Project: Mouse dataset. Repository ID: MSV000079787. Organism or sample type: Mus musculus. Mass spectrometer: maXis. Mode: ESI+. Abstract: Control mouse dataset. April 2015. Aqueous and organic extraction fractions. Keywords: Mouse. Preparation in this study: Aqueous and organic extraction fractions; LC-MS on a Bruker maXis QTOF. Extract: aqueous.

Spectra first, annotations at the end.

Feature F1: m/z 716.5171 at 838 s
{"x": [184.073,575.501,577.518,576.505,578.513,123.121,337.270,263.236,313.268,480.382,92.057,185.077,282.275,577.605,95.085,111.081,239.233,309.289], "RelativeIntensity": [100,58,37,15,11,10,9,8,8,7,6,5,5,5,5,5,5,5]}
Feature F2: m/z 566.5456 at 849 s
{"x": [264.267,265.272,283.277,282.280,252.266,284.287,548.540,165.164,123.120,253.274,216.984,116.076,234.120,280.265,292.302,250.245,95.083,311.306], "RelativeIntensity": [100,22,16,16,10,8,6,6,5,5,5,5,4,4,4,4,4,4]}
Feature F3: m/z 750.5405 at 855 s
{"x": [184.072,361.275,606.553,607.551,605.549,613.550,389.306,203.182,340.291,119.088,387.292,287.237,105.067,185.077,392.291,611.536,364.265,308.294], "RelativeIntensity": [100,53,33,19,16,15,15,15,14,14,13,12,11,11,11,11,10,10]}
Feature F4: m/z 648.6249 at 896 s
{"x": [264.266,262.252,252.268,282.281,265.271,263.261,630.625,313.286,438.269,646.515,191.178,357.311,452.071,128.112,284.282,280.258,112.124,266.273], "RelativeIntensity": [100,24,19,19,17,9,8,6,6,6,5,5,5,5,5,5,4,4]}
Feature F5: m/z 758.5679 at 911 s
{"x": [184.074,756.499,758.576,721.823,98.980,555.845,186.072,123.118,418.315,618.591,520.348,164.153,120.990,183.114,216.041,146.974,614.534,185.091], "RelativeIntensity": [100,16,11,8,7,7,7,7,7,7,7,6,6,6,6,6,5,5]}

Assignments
F1 (716.5171): Ion formula C39H75NO8P+; adduct and structure open. Likely class: Glycerophospholipids.
Fragment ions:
  m/z 578.513 C36H68NO4+
  m/z 577.518 C37H69O4+
  m/z 575.501 C37H67O4+
  m/z 480.382 C25H55NO5P+
  m/z 337.270 C21H37O3+
  m/z 263.236 C18H31O+
  m/z 184.073 C5H15NO4P+
  m/z 111.081 C7H11O+
  m/z 95.085 C7H11+
F2 (566.5456): Level 3: Cer 18:1;O2/18:0 | C36H71NO3 | [M+H]+.
Fragment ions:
  m/z 548.540 C36H70NO2+ (H2O lost)
  m/z 282.280 C18H36NO+
  m/z 264.267 C18H34N+
  m/z 252.266 C17H34N+
  m/z 165.164 C12H21+
F3 (750.5405): Best ion formula, uncertain: C43H77NO7P+. Likely class: Glycerophospholipids.
Fragment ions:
  m/z 613.550 C41H73O3+
  m/z 611.536 C41H71O3+
  m/z 605.549 C39H73O4+
  m/z 387.292 C28H37N+•
  m/z 364.265 C25H34NO+
  m/z 308.294 C20H38NO+
  m/z 287.237 C20H31O+
  m/z 184.072 C5H15NO4P+
F4 (648.6249): Level 3: Cer 18:1;O2/24:1 | C42H81NO3 | [M+H]+.
Fragment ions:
  m/z 313.286 C23H37+
  m/z 264.266 C18H34N+
  m/z 262.252 C18H32N+
  m/z 252.268 C17H34N+
  m/z 191.178 C14H23+
F5 (758.5679): Fragments are those of a phosphatidylcholine. Mass fits PC 34:2, C42H80NO8P, as [M+H]+. Sum composition; the individual chains are not resolved.
Fragment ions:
  m/z 216.041 C8H11NO4P+
  m/z 183.114 C7H20O3P+
